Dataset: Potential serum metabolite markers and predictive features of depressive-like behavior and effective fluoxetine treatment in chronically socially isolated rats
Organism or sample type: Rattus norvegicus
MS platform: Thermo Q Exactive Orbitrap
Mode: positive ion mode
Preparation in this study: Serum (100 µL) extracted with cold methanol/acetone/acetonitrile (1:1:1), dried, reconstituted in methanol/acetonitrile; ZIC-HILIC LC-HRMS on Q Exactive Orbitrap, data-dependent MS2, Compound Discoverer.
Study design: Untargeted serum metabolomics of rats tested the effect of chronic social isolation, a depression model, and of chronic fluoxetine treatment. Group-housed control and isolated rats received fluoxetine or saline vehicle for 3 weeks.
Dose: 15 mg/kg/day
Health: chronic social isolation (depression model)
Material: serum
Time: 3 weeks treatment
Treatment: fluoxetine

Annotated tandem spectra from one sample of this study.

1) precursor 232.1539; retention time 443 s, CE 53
# dominant (> 20 %)
85.029 [C4H5O2+]; 232.155 [C11H22NO4+ precursor]
# intermediate (5–20 %)
57.034 [C3H5O+]; 60.081 [C3H10N+]
# minor (≤ 5 %)
84.081 [C5H10N+]; 173.081 [C8H13O4+ (C3H9N lost)]
Call: CAR 4:0, C11H22NO4, [M]+ (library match).

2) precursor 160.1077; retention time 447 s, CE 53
# dominant (> 20 %)
59.050 [C3H7O+]; 86.060 [C4H8NO+ (C2H6N2O lost)]; 101.060 [C5H9O2+ (CH5N3 lost)]; 160.109 [C6H14N3O2+ precursor]
# intermediate (5–20 %)
69.034 [C4H5O+ (C2H9N3O lost)]; 91.952
# minor (≤ 5 %)
50.020; 58.066; 65.945; 68.954; 84.081; 118.087; 142.123
Call: C6H14N3O2+; most likely C6H13N3O2 as [M+H]+. No structure assigned. Estimated probability 0.99.
Candidates for C6H13N3O2 [M+H]+, with the chance of each: 0.49 Guanidinobutyric acid methyl ester, COC(=O)CCCNC(=N)N; 0.51 not listed

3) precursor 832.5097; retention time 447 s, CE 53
# dominant (> 20 %)
67.055 [C5H7+]; 79.054 [C6H7+]; 91.055 [C7H7+]; 95.049 [C6H7O+]; 647.507 [C43H67O4+]
# intermediate (5–20 %)
65.039 [C5H5+]; 81.070 [C6H9+]; 93.070 [C7H9+]; 98.984 [H4O4P+]; 105.045; 105.070 [C8H9+]; 115.055 [C9H7+]; 117.070 [C9H9+]; 832.512 [C46H75NO10P+ precursor]
Call: Level 3: PS 40:8 | C46H74NO10P | [M+H]+.

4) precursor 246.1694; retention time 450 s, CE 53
# dominant (> 20 %)
85.029 [C4H5O2+]; 246.171 [C12H24NO4+ precursor]
# intermediate (5–20 %)
57.016; 60.081 [C3H10N+]; 120.894
Call: Ion formula C12H24NO4+; adduct and structure open. Estimated probability 0.97.

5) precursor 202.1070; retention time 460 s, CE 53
# dominant (> 20 %)
70.065 [C4H8N+]; 100.076 [C5H10NO+]; 128.071 [C6H10NO2+ (C3H6O2 lost)]; 156.102 [C8H14NO2+ (CH2O2 lost)]; 202.108 [C9H16NO4+ precursor]
# intermediate (5–20 %)
82.065 [C5H8N+]
# minor (≤ 5 %)
83.073; 84.081; 87.044 [C4H7O2+]
Call: Ion formula C9H16NO4+; adduct and structure open. Estimated probability 1.00.

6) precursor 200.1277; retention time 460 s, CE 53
# dominant (> 20 %)
70.065 [C4H8N+]; 100.076 [C5H10NO+]; 128.071 [C6H10NO2+ (C4H8O lost)]; 154.123 [C9H16NO+ (CH2O2 lost)]
# intermediate (5–20 %)
54.960; 58.066 [C3H8N+]; 69.058; 82.066 [C5H8N+]; 83.073; 96.081 [C6H10N+]; 97.089; 159.158; 200.129 [C10H18NO3+ precursor]
Call: C10H18NO3+; most likely C10H17NO3 as [M+H]+. No structure assigned. Likely class: Carboxylic acids and derivatives. Estimated probability 0.95.

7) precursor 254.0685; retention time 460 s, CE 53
# dominant (> 20 %)
55.055 [C4H7+]; 59.061; 83.049 [C5H7O+]; 89.901; 126.022 [C2H8NO3S+]; 128.936; 154.902; 183.832; 208.064 [C7H14NO4S+ (CH2O2 lost)]; 236.060 [C8H14NO5S+ (H2O lost)]
Call: Ion formula C8H16NO6S+; adduct and structure open. Estimated probability 0.94.
Candidates for C8H15NO6S [M+H]+, with the chance of each: 0.06 CC(CC(=O)O)CC(=O)NCCS(=O)(=O)O (in silico); 0.03 CC(C)(CC(=O)O)C(=O)NCCS(=O)(=O)O (in silico); 0.03 O=C(O)CCCCC(=O)NCCS(=O)(=O)O (in silico); 0.88 not listed

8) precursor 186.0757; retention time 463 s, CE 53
# dominant (> 20 %)
53.039 [C4H5+]; 60.045 [C2H6NO+]; 68.050 [C4H6N+]; 69.034 [C4H5O+]; 70.065 [C4H8N+]; 80.050 [C5H6N+]; 81.034 [C5H5O+]; 84.045 [C4H6NO+]; 96.045 [C5H6NO+ (C3H6O3 lost)]; 97.029 [C5H5O2+ (C3H7NO2 lost)]; 98.060 [C5H8NO+ (C3H4O3 lost)]; 126.055 [C6H8NO2+ (C2H4O2 lost)]; 138.055 [C7H8NO2+ (CH4O2 lost)]; 144.066 [C6H10NO3+ (C2H2O lost)]
Call: Ion formula C8H12NO4+; adduct and structure open. Estimated probability 1.00.

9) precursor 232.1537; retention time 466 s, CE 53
# dominant (> 20 %)
85.029 [C4H5O2+]; 232.155 [C11H22NO4+ precursor]
# intermediate (5–20 %)
57.034 [C3H5O+]
# minor (≤ 5 %)
60.081 [C3H10N+]; 84.081; 173.082
Call: Ion formula C11H22NO4+; adduct and structure open. Estimated probability 1.00.

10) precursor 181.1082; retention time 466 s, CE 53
# dominant (> 20 %)
54.034 [C3H4N+]; 81.045 [C4H5N2+]; 181.109 [C8H13N4O+ precursor]
# intermediate (5–20 %)
57.935; 122.072 [C6H8N3+ (C2H5NO lost)]; 139.098 [C6H11N4+ (C2H2O lost)]
# minor (≤ 5 %)
98.985; 116.972; 127.013
Call: Ion formula C8H13N4O+; adduct and structure open. Estimated probability 0.99.

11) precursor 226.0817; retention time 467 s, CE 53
# dominant (> 20 %)
95.024 [C4H3N2O+]; 112.051 [C4H6N3O+]
# intermediate (5–20 %)
67.029 [C3H3N2+]; 68.013 [C3H2NO+]; 69.045 [C3H5N2+]; 94.040 [C4H4N3+]; 127.013
# minor (≤ 5 %)
52.019; 82.004; 116.972; 181.061; 209.056
Call: Ion formula C9H12N3O4+; adduct and structure open. Estimated probability 1.00.
Candidates for C9H11N3O4 [M+H]+, with the chance of each: 0.16 3'-deoxy-3',4'-didehydro-cytidine, Nc1ccn(C2OC(CO)=CC2O)c(=O)n1; 0.15 Ancitabine, N=c1ccn2c(n1)OC1C(O)C(CO)OC12; 0.11 Nc1ccn(C2CC(O)C(C=O)O2)c(=O)n1; 0.58 not listed

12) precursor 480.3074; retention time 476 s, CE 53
# dominant (> 20 %)
55.055 [C4H7+]; 57.034 [C3H5O+]; 67.055 [C5H7+]; 69.070 [C5H9+]; 95.085 [C7H11+]; 339.290 [C21H39O3+]; 480.311 [C23H47NO7P+ precursor]
# intermediate (5–20 %)
57.071 [C4H9+]; 79.055 [C6H7+]; 81.070 [C6H9+]; 83.086 [C6H11+]; 93.070 [C7H9+]; 98.984 [H4O4P+]; 109.101 [C8H13+]
Call: LPE 18:1, C23H46NO7P, [M+H]+; lysophosphatidylethanolamine by its class-specific fragments.

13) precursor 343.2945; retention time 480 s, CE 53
# dominant (> 20 %)
57.070 [C4H9+]; 240.233 [C15H30NO+]
# intermediate (5–20 %)
55.055; 58.066 [C3H8N+]; 67.055 [C5H7+]; 71.086 [C5H11+]; 81.070 [C6H9+]; 85.101 [C6H13+]; 95.086 [C7H11+]; 109.101 [C8H13+]; 183.175 [C12H23O+]
# minor (≤ 5 %)
107.875; 284.268
Call: [M+H]+, C19H38N2O3, CCCCCCCCCCCC(=O)NCCC[N+](C)(C)CC(=O)[O-], Lauramidopropyl betaine [level 2] Branching and double-bond position are not determined by this spectrum.

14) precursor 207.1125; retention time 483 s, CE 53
# dominant (> 20 %)
79.054 [C6H7+]; 103.055 [C8H7+]; 120.081 [C8H10N+ (C3H5NO2 lost)]; 207.113 [C11H15N2O2+ precursor]
# intermediate (5–20 %)
91.055 [C7H7+]; 93.070 [C7H9+]; 95.049 [C6H7O+]; 107.049 [C7H7O+]; 131.050 [C9H7O+ (C2H8N2O lost)]; 161.108 [C10H13N2+ (CH2O2 lost)]
# minor (≤ 5 %)
53.039; 105.045 [C6H5N2+]; 149.060; 166.087
Call: C11H15N2O2+; most likely C11H14N2O2 as [M+H]+. No structure assigned. Likely class: Carboxylic acids and derivatives. Estimated probability 1.00.
Candidates for C11H14N2O2 [M+H]+, with the chance of each: 0.17 CC(N)=NC(Cc1ccccc1)C(=O)O (in silico); 0.83 not listed

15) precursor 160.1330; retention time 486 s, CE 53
# dominant (> 20 %)
55.055 [C4H7+]; 59.050 [C3H7O+]; 60.081 [C3H10N+]; 101.060 [C5H9O2+ (C3H9N lost)]; 160.134 [C8H18NO2+ precursor]
# intermediate (5–20 %)
58.066 [C3H8N+]; 83.049 [C5H7O+ (C3H11NO lost)]
# minor (≤ 5 %)
53.039; 59.073
Call: Ion formula C8H18NO2+; adduct and structure open. Estimated probability 1.00.

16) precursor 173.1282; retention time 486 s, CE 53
# dominant (> 20 %)
69.070 [C5H9+]; 86.097 [C5H12N+ (C3H5NO2 lost)]; 127.123 [C7H15N2+ (CH2O2 lost)]; 173.129 [C8H17N2O2+ precursor]
# intermediate (5–20 %)
59.061 [C2H7N2+]; 73.065; 132.102
# minor (≤ 5 %)
55.018; 55.055; 71.061 [C3H7N2+]; 73.029; 97.065; 115.076; 156.102
Call: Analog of 2-methyl-2-(piperidin-1-yl)propanoic acid (CC(C)(C(=O)O)N1CCCCC1); mass difference +0.9952, +N -CH. Formula C8H16N2O2, [M+H]+. The link is tentative.

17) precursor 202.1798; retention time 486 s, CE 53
# dominant (> 20 %)
62.060 [C2H8NO+]; 84.081 [C5H10N+ tetrahydropyridinium (piperidine type)]; 102.092 [C5H12NO+]; 202.181 [C11H24NO2+ precursor]
# intermediate (5–20 %)
57.070 [C4H9+]; 58.066 [C3H8N+]; 67.055 [C5H7+]; 81.070 [C6H9+]; 85.065 [C5H9O+]
# minor (≤ 5 %)
55.055 [C4H7+]; 59.050 [C3H7O+]; 79.055; 123.117 [C9H15+ (C2H9NO2 lost)]
Call: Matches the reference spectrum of 4-Hydroxy-1-(2-hydroxyethyl)-2,2,6,6-tetramethylpiperidine. Formula C11H23NO2, ion [M+H]+, structure CC1(C)CC(O)CC(C)(C)N1CCO.

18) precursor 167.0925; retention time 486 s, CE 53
# dominant (> 20 %)
54.034 [C3H4N+]; 81.045 [C4H5N2+ (C3H6N2O lost)]; 139.098 [C6H11N4+ (CO lost)]; 167.093 [C7H11N4O+ precursor]
# intermediate (5–20 %)
122.072 [C6H8N3+ (CH3NO lost)]
# minor (≤ 5 %)
52.019
Call: Ion formula C7H11N4O+; adduct and structure open. Estimated probability 0.99.

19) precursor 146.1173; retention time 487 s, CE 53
# dominant (> 20 %)
55.055 [C4H7+ (C3H9NO2 lost)]; 62.929; 64.928; 83.086 [C6H11+ (CH5NO2 lost)]; 84.081 [C5H10N+ (C2H6O2 lost)]; 100.112 [C6H14N+ (CH2O2 lost)]; 123.965; 146.118 [C7H16NO2+ precursor]
# intermediate (5–20 %)
71.908; 86.097 [C5H12N+ (C2H4O2 lost)]
Call: Ion formula C7H16NO2+; adduct and structure open. Estimated probability 1.00.

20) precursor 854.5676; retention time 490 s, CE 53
# dominant (> 20 %)
60.081 [C3H10N+]; 71.073; 86.097 [C5H12N+]; 98.984 [H4O4P+]; 125.000 [C2H6O4P+]; 184.074 [C5H15NO4P+]; 854.571 [C50H81NO8P+ precursor]
# intermediate (5–20 %)
104.107 [C5H14NO+]
# minor (≤ 5 %)
70.065; 91.055; 94.953
Call: [M+H]+ of PC 42:10, C50H80NO8P. Estimated probability 0.94.

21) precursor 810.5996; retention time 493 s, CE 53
# dominant (> 20 %)
60.081 [C3H10N+]; 71.073; 86.097 [C5H12N+]; 98.984 [H4O4P+]; 125.000 [C2H6O4P+]; 184.074 [C5H15NO4P+]
# intermediate (5–20 %)
72.076; 87.100; 104.107 [C5H14NO+]; 185.077
# minor (≤ 5 %)
58.065 [C3H8N+]; 126.003
Call: PC 38:4, C46H84NO8P, [M+H]+; phosphatidylcholine by its class-specific fragments.

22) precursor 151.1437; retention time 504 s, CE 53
# dominant (> 20 %)
58.066 [C3H8N+ (C3H11NO2 lost)]; 59.073; 76.076 [C3H10NO+ (C3H9NO lost)]
Call: Ion formula C6H19N2O2+; adduct and structure open. Estimated probability 1.00.

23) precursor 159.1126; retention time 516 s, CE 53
# dominant (> 20 %)
55.055 [C4H7+]; 72.081 [C4H10N+ (C3H5NO2 lost)]; 113.108 [C6H13N2+ (CH2O2 lost)]; 159.113 [C7H15N2O2+ precursor]
# intermediate (5–20 %)
57.058; 59.050 [C3H7O+]
# minor (≤ 5 %)
53.039; 59.061; 96.081; 101.060; 118.087 [C5H12NO2+ (C2H3N lost)]; 142.087
Call: C7H15N2O2+; most likely C7H14N2O2 as [M+H]+. No structure assigned. Estimated probability 0.99.
Candidates for C7H14N2O2 [M+H]+, with the chance of each: 0.22 C=C(N)NC(C(=O)O)C(C)C (in silico); 0.78 not listed

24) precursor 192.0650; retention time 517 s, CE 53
# dominant (> 20 %)
91.055 [C7H7+]; 95.049 [C6H7O+ (C4H3NO2 lost)]; 104.050 [C7H6N+ (C3H4O3 lost)]; 146.061 [C9H8NO+ (CH2O2 lost)]
# intermediate (5–20 %)
65.039 [C5H5+]; 92.050 [C6H6N+]; 94.066 [C6H8N+ (C4H2O3 lost)]; 99.008 [C4H3O3+ (C6H7N lost)]; 118.066 [C8H8N+ (C2H2O3 lost)]; 120.045 [C7H6NO+ (C3H4O2 lost)]; 128.050 [C9H6N+ (CH2O2 + H2O lost)]; 132.045 [C8H6NO+ (C2H4O2 lost)]; 150.055 [C8H8NO2+ (C2H2O lost)]; 174.055 [C10H8NO2+ (H2O lost)]
Call: Ion formula C10H10NO3+; adduct and structure open. Estimated probability 1.00.

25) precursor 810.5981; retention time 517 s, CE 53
# dominant (> 20 %)
60.081 [C3H10N+]; 71.073; 86.097 [C5H12N+]; 98.984 [H4O4P+]; 125.000 [C2H6O4P+]; 184.074 [C5H15NO4P+]; 810.605 [C46H85NO8P+ precursor]
# intermediate (5–20 %)
58.066 [C3H8N+]; 104.107 [C5H14NO+]
# minor (≤ 5 %)
70.065
Call: [M+H]+ of PC 38:4, C46H84NO8P. Estimated probability 0.97.

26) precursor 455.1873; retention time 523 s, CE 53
# dominant (> 20 %)
95.024 [C4H3N2O+]; 112.051 [C4H6N3O+]
# intermediate (5–20 %)
69.045 [C3H5N2+]; 228.098 [C9H14N3O4+]
# minor (≤ 5 %)
94.040 [C4H4N3+]; 455.190 [C18H27N6O8+ precursor]
Call: Ion formula C18H27N6O8+; adduct and structure open. Estimated probability 1.00.
Candidates for C9H13N3O4 [2M+H]+, with the chance of each: 0.30 Deoxycytidine, N=c1ccn(C2CC(O)C(CO)O2)c(O)n1; 0.24 CC1OC(n2ccc(N)nc2=O)C(O)C1O; 0.04 CC1OC(n2ccc(N)nc2=O)OC1CO; 0.03 Pentopyranine-C, N=c1ccn(C2OCC(O)CC2O)c(O)n1; 0.39 not listed

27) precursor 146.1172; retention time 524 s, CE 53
# dominant (> 20 %)
60.081 [C3H10N+ (C4H6O2 lost)]; 87.044 [C4H7O2+ (C3H9N lost)]; 146.118 [C7H16NO2+ precursor]
# intermediate (5–20 %)
58.066 [C3H8N+ (C4H8O2 lost)]
# minor (≤ 5 %)
59.073; 64.928; 118.066
Call: Ion formula C7H16NO2+; adduct and structure open. Estimated probability 1.00.

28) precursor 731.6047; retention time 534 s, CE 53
# dominant (> 20 %)
60.081 [C3H10N+]; 71.073; 86.097 [C5H12N+]; 98.984 [H4O4P+]; 125.000 [C2H6O4P+]; 184.074 [C5H15NO4P+]; 731.607 [C41H84N2O6P+ precursor]
# intermediate (5–20 %)
56.050 [C3H6N+]; 58.066 [C3H8N+]; 104.107 [C5H14NO+]
# minor (≤ 5 %)
116.995
Call: [M]+ of SM 36:1;O2, C41H84N2O6P. Estimated probability 0.95.

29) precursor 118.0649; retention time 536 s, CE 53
# dominant (> 20 %)
91.055 [C7H7+ (HCN lost)]; 118.066 [C8H8N+ precursor]
# intermediate (5–20 %)
65.039 [C5H5+ (C3H3N lost)]; 72.081
# minor (≤ 5 %)
55.055
Call: Ion formula C8H8N+; adduct and structure open. Possibly formed in the source. Estimated probability 1.00.

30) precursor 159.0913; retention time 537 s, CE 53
# dominant (> 20 %)
115.055 [C9H7+ (CH4N2 lost)]; 117.058 [C8H7N+•]; 130.066 [C9H8N+ (CH3N lost)]; 132.081 [C9H10N+ (HCN lost)]; 159.092 [C10H11N2+ precursor]
# intermediate (5–20 %)
89.039 [C7H5+ (C3H6N2 lost)]; 91.054 [C7H7+ (C3H4N2 lost)]; 103.055 [C8H7+ (C2H4N2 lost)]; 105.070 [C8H9+ (C2H2N2 lost)]; 116.050 [C8H6N+ (C2H5N lost)]; 118.065 [C8H8N+ (C2H3N lost)]; 140.050; 142.066 [C10H8N+ (NH3 lost)]
# minor (≤ 5 %)
90.047
Call: C10H11N2+; most likely C10H10N2 as [M+H]+. No structure assigned. Estimated probability 0.94.
Candidates for C10H10N2 [M+H]+, with the chance of each: 0.39 1,2,3,4-tetrahydropyrrolo[2,3-b]indole, c1ccc2c3c([nH]c2c1)NCC3; 0.10 3-(aziridin-2-yl)-1H-indole, c1ccc2c(C3CN3)c[nH]c2c1; 0.06 2-(1H-indol-3-yl)ethanimine, N=CCc1c[nH]c2ccccc12; 0.45 not listed

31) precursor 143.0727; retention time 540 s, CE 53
# dominant (> 20 %)
115.055; 117.058; 143.074 [C5H8FN4+ precursor]
# intermediate (5–20 %)
89.039; 90.047; 91.054; 116.062 [C4H7FN3+ (HCN lost)]; 117.070; 128.050
# minor (≤ 5 %)
95.049; 104.050; 116.057
Call: Level 4: C5H8FN4+.

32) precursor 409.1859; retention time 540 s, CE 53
# dominant (> 20 %)
91.054 [C7H7+]; 115.055 [C9H7+]; 117.058 [C8H7N+•]; 118.066 [C8H8N+]; 143.073 [C10H9N+•]; 146.061 [C9H8NO+]; 188.071 [C11H10NO2+]; 205.098 [C11H13N2O2+]
# intermediate (5–20 %)
117.070 [C9H9+]; 130.066 [C9H8N+]; 132.081 [C9H10N+]; 142.066 [C10H8N+]; 144.081 [C10H10N+]; 159.092 [C10H11N2+]
Call: Ion formula C22H25N4O4+; adduct and structure open. Estimated probability 0.94.
Candidates for C11H12N2O2 [2M+H]+, with the chance of each: 0.30 Tryptophan, NC(Cc1c[nH]c2ccccc12)C(=O)O; 0.70 not listed

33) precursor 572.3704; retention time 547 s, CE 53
# dominant (> 20 %)
60.081 [C3H10N+]; 71.073; 86.097 [C5H12N+]; 98.984 [H4O4P+]; 104.107 [C5H14NO+]; 125.000 [C2H6O4P+]; 184.074 [C5H15NO4P+]; 572.372 [C30H55NO7P+ precursor]
# intermediate (5–20 %)
56.050 [C3H6N+]; 58.066 [C3H8N+]; 67.055 [C5H7+]; 79.054 [C6H7+]; 91.055 [C7H7+]
# minor (≤ 5 %)
95.049
Call: Ion formula C30H55NO7P+; adduct and structure open. Estimated probability 0.98.
